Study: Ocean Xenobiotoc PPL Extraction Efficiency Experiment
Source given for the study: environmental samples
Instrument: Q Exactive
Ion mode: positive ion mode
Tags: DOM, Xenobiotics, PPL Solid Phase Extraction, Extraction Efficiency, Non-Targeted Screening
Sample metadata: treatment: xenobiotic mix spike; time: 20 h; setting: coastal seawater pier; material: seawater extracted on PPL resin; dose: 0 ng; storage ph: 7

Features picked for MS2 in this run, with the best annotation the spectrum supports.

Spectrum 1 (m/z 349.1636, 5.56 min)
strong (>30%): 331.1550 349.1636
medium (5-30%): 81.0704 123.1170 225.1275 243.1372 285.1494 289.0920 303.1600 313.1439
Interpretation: Composition C19H25O6+; not identified further.
Annotated peaks: 81.0704 C6H9+; 123.1170 C9H15+; 225.1275 C16H17O+; 285.1494 C18H21O3+; 303.1600 C18H23O4+; 313.1439 C19H21O4+; 331.1550 C19H23O5+; 349.1636 C19H25O6+ (precursor)

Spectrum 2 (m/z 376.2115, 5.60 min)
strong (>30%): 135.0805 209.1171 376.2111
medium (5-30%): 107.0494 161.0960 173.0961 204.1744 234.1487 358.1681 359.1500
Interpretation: Composition C21H30NO5+; not identified further. Class: Benzene and substituted derivatives.
Annotated peaks: 107.0494 C7H7O+; 135.0805 C9H11O+; 161.0960 C11H13O+; 173.0961 C12H13O+; 204.1744 C14H22N+; 209.1171 C12H17O3+; 234.1487 C14H20NO2+; 376.2111 C21H30NO5+ (precursor)

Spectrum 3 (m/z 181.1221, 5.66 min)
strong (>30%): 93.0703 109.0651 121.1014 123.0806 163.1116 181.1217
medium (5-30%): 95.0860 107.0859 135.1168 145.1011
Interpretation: Composition C11H17O2+; not identified further.
Annotated peaks: 93.0703 C7H9+; 95.0860 C7H11+; 107.0859 C8H11+; 109.0651 C7H9O+; 135.1168 C10H15+; 145.1011 C11H13+; 163.1116 C11H15O+; 181.1217 C11H17O2+ (precursor)

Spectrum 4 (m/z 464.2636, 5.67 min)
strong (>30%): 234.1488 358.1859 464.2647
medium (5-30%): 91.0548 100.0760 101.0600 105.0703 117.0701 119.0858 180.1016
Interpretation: Composition C25H38NO7+; not identified further.
Annotated peaks: 91.0548 C7H7+; 100.0760 C5H10NO+; 101.0600 C5H9O2+; 105.0703 C8H9+; 117.0701 C9H9+; 119.0858 C9H11+; 180.1016 C10H14NO2+; 234.1488 C14H20NO2+; 358.1859 C17H28NO7+; 464.2647 C25H38NO7+ (precursor)

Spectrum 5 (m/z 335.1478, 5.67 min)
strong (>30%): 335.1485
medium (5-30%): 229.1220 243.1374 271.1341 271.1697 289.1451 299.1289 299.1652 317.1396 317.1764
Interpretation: Composition C18H23O6+; not identified further.
Annotated peaks: 229.1220 C15H17O2+; 271.1341 C17H19O3+; 299.1289 C18H19O4+; 317.1396 C18H21O5+; 335.1485 C18H23O6+ (precursor)

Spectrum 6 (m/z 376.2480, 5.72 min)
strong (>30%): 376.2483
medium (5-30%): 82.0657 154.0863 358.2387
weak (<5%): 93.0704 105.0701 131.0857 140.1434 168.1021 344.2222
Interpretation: Likely formula C22H33NO4 ([M+H]+, ion C22H34NO4+).
Annotated peaks: 82.0657 C5H8N+; 93.0704 C7H9+; 105.0701 C8H9+; 131.0857 C10H11+; 140.1434 C9H18N+; 154.0863 C8H12NO2+; 168.1021 C9H14NO2+; 344.2222 C21H30NO3+; 358.2387 C22H32NO3+; 376.2483 C22H34NO4+ (precursor)

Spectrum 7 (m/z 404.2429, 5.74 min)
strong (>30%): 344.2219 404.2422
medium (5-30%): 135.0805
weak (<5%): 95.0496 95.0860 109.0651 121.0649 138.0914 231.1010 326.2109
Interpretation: Composition C23H34NO5+; not identified further.
Annotated peaks: 135.0805 C9H11O+; 344.2219 C21H30NO3+; 404.2422 C23H34NO5+ (precursor)

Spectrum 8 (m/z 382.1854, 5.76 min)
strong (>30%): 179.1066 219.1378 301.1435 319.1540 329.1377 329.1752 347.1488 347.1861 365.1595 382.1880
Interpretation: Likely formula C19H24O7 ([M+NH4]+, ion C19H28NO7+).
Annotated peaks: 179.1066 C11H15O2+; 219.1378 C14H19O2+; 301.1435 C18H21O4+; 319.1540 C18H23O5+; 347.1488 C19H23O6+; 365.1595 C19H25O7+; 382.1880 C19H28NO7+ (precursor)

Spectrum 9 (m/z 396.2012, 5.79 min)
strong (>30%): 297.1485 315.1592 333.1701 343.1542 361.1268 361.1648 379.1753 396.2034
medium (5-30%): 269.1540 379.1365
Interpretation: Likely formula C20H26O7 ([M+NH4]+, ion C20H30NO7+).
Annotated peaks: 269.1540 C18H21O2+; 297.1485 C19H21O3+; 315.1592 C19H23O4+; 333.1701 C19H25O5+; 343.1542 C20H23O5+; 361.1648 C20H25O6+; 379.1753 C20H27O7+; 396.2034 C20H30NO7+ (precursor)

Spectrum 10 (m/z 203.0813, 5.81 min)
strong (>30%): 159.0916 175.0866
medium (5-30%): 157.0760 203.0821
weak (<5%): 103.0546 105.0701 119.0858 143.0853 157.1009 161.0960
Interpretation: Composition C11H11N2O2+; not identified further.
Annotated peaks: 157.0760 C10H9N2+; 159.0916 C10H11N2+; 175.0866 C10H11N2O+; 203.0821 C11H11N2O2+ (precursor)

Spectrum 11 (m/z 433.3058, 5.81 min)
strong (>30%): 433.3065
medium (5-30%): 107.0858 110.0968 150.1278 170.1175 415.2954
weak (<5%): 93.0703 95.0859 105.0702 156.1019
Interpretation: Composition C25H41N2O4+; not identified further.
Annotated peaks: 93.0703 C7H9+; 95.0859 C7H11+; 105.0702 C8H9+; 107.0858 C8H11+; 110.0968 C7H12N+; 150.1278 C10H16N+; 156.1019 C8H14NO2+; 170.1175 C9H16NO2+; 415.2954 C25H39N2O3+; 433.3065 C25H41N2O4+ (precursor)

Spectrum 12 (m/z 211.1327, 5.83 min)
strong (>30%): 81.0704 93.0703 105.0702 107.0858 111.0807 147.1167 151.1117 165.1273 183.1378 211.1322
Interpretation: Composition C12H19O3+; not identified further.
Annotated peaks: 81.0704 C6H9+; 93.0703 C7H9+; 105.0702 C8H9+; 107.0858 C8H11+; 111.0807 C7H11O+; 147.1167 C11H15+; 151.1117 C10H15O+; 165.1273 C11H17O+; 183.1378 C11H19O2+; 211.1322 C12H19O3+ (precursor)

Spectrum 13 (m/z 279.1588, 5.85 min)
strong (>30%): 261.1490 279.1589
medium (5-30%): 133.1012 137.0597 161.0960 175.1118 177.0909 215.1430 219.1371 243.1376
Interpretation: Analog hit: Dihydroartemisinin | CC1CCC2C(C)C(O)OC3OC4(C)CCC1C32OO4 | [M+H-2H2O]+ | delta +30.0106 | +CH2O. 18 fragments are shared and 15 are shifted. That gives C16H23O4+. The scaffold is a hypothesis.
Annotated peaks: 137.0597 C8H9O2+; 161.0960 C11H13O+; 175.1118 C12H15O+; 177.0909 C11H13O2+; 215.1430 C15H19O+; 243.1376 C16H19O2+; 261.1490 C16H21O3+; 279.1589 C16H23O4+ (precursor)

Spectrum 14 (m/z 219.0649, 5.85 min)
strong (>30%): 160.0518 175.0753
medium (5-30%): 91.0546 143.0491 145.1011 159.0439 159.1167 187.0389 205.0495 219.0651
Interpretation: Composition C12H11O4+; not identified further.
Annotated peaks: 91.0546 C7H7+; 143.0491 C10H7O+; 159.0439 C10H7O2+; 160.0518 C10H8O2+•; 175.0753 C11H11O2+; 187.0389 C11H7O3+; 205.0495 C11H9O4+; 219.0651 C12H11O4+ (precursor)

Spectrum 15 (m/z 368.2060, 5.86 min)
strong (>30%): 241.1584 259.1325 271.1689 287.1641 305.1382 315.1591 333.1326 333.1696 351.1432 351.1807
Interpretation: Likely formula C19H26O6 ([M+NH4]+, ion C19H30NO6+).
Annotated peaks: 241.1584 C17H21O+; 259.1325 C16H19O3+; 287.1641 C18H23O3+; 305.1382 C17H21O5+; 315.1591 C19H23O4+; 333.1696 C19H25O5+; 351.1807 C19H27O6+

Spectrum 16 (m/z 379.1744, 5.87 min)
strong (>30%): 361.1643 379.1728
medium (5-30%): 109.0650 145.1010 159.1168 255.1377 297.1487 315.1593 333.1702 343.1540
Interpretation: No annotation.

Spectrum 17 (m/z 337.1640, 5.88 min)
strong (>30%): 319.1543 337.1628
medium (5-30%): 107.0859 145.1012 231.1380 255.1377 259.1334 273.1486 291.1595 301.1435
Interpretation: Not annotated.

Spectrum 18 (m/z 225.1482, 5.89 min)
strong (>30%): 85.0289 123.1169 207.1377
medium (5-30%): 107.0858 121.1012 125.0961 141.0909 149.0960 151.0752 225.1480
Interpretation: Composition C13H21O3+; not identified further.
Annotated peaks: 85.0289 C4H5O2+; 107.0858 C8H11+; 123.1169 C9H15+; 125.0961 C8H13O+; 141.0909 C8H13O2+; 149.0960 C10H13O+; 151.0752 C9H11O2+; 207.1377 C13H19O2+; 225.1480 C13H21O3+ (precursor)

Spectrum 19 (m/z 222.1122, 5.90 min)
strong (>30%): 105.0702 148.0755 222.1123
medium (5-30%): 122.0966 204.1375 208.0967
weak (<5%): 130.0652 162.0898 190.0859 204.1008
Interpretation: Likely formula C12H15NO3 ([M+H]+, ion C12H16NO3+).
Chance of each structure for C12H15NO3 [M+H]+: 0.18 methyl 3-oxo-3-(2-phenylethylamino)propanoate, COC(=O)CC(=O)NCCc1ccccc1; 0.04 O=C(O)CCC(=O)NCCc1ccccc1; 0.78 not listed
Annotated peaks: 105.0702 C8H9+; 122.0966 C8H12N+; 148.0755 C9H10NO+; 208.0967 C11H14NO3+; 222.1123 C12H16NO3+ (precursor)

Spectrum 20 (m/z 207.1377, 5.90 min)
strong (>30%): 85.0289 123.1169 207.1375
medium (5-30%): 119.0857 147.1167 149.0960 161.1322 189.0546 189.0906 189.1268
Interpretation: Composition C13H19O2+; not identified further.
Annotated peaks: 85.0289 C4H5O2+; 119.0857 C9H11+; 123.1169 C9H15+; 147.1167 C11H15+; 149.0960 C10H13O+; 161.1322 C12H17+; 207.1375 C13H19O2+ (precursor)

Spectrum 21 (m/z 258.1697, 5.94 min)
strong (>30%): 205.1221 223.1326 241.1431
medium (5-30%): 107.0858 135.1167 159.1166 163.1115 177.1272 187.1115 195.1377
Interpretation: Likely formula C13H20O4 ([M+NH4]+, ion C13H24NO4+).
Annotated peaks: 107.0858 C8H11+; 135.1167 C10H15+; 159.1166 C12H15+; 163.1115 C11H15O+; 177.1272 C12H17O+; 187.1115 C13H15O+; 195.1377 C12H19O2+; 205.1221 C13H17O2+; 223.1326 C13H19O3+; 241.1431 C13H21O4+

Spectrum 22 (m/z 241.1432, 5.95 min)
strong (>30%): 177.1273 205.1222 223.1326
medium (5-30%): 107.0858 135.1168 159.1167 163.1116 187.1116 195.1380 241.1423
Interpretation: Composition C13H21O4+; not identified further. Possibly an in-source product of 21.
Annotated peaks: 107.0858 C8H11+; 135.1168 C10H15+; 159.1167 C12H15+; 163.1116 C11H15O+; 177.1273 C12H17O+; 187.1116 C13H15O+; 195.1380 C12H19O2+; 205.1222 C13H17O2+; 223.1326 C13H19O3+; 241.1423 C13H21O4+ (precursor)

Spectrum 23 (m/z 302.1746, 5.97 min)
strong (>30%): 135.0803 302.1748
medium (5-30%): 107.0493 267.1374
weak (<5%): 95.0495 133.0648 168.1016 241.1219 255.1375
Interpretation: Composition C18H24NO3+; not identified further. Class: Benzene and substituted derivatives.
Annotated peaks: 107.0493 C7H7O+; 135.0803 C9H11O+; 302.1748 C18H24NO3+ (precursor)

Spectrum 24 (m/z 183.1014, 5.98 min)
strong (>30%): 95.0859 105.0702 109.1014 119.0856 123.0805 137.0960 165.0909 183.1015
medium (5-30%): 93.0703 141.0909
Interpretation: Composition C10H15O3+; not identified further.
Annotated peaks: 93.0703 C7H9+; 95.0859 C7H11+; 105.0702 C8H9+; 109.1014 C8H13+; 119.0856 C9H11+; 137.0960 C9H13O+; 141.0909 C8H13O2+; 165.0909 C10H13O2+; 183.1015 C10H15O3+ (precursor)

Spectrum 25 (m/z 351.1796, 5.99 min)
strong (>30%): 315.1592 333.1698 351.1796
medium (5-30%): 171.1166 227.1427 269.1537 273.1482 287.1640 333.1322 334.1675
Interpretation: Likely formula C19H26O6 ([M+H]+, ion C19H27O6+).
Annotated peaks: 171.1166 C13H15+; 227.1427 C16H19O+; 269.1537 C18H21O2+; 273.1482 C17H21O3+; 287.1640 C18H23O3+; 315.1592 C19H23O4+; 333.1698 C19H25O5+; 351.1796 C19H27O6+ (precursor)

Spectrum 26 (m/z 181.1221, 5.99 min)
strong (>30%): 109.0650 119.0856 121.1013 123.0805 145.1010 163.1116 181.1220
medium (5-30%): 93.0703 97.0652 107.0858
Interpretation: Composition C11H17O2+; not identified further. Possibly formed in the source.
Annotated peaks: 93.0703 C7H9+; 97.0652 C6H9O+; 107.0858 C8H11+; 109.0650 C7H9O+; 119.0856 C9H11+; 145.1010 C11H13+; 163.1116 C11H15O+; 181.1220 C11H17O2+ (precursor)

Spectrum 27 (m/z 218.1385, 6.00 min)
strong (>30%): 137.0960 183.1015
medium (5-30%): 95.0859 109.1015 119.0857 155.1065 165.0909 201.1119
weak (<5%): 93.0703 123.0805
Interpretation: Composition C10H20NO4+; not identified further.
Annotated peaks: 93.0703 C7H9+; 95.0859 C7H11+; 109.1015 C8H13+; 119.0857 C9H11+; 137.0960 C9H13O+; 155.1065 C9H15O2+; 165.0909 C10H13O2+; 183.1015 C10H15O3+; 201.1119 C10H17O4+

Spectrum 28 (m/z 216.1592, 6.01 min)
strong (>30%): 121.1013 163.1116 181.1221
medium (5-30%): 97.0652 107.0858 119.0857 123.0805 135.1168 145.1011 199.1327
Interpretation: Likely formula C11H18O3 ([M+NH4]+, ion C11H22NO3+).
Chance of each structure for C11H18O3 [M+NH4]+: 0.30 5-(6-oxoheptyl)oxolan-2-one, CC(=O)CCCCCC1CCC(=O)O1; 0.12 undecane-2,5,10-trione, CC(=O)CCCCC(=O)CCC(C)=O; 0.04 CC(=O)CCCCC1OC(=O)CC1C (in silico); 0.54 not listed
Annotated peaks: 97.0652 C6H9O+; 107.0858 C8H11+; 119.0857 C9H11+; 135.1168 C10H15+; 145.1011 C11H13+; 163.1116 C11H15O+; 181.1221 C11H17O2+; 199.1327 C11H19O3+

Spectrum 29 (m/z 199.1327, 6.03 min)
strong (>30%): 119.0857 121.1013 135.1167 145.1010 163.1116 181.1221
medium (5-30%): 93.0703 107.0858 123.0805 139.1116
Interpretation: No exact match. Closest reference: Loliolide, CC1(C)CC(O)CC2(C)OC(=O)C=C12 ([M+H]+ 197.1172), shifted by +2.0157 (+H2). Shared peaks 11, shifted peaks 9. Formula C11H18O3, [M+H]+. Treat the relationship as a lead only. Possibly an in-source product of 28.
Annotated peaks: 93.0703 C7H9+; 107.0858 C8H11+; 119.0857 C9H11+; 135.1167 C10H15+; 139.1116 C9H15O+; 145.1010 C11H13+; 163.1116 C11H15O+; 181.1221 C11H17O2+

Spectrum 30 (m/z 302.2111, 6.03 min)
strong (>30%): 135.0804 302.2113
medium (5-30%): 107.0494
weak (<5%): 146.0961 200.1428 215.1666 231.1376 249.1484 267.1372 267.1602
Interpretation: Composition C19H28NO2+; not identified further.
Annotated peaks: 107.0494 C7H7O+; 135.0804 C9H11O+; 146.0961 C10H12N+; 231.1376 C15H19O2+; 302.2113 C19H28NO2+ (precursor)
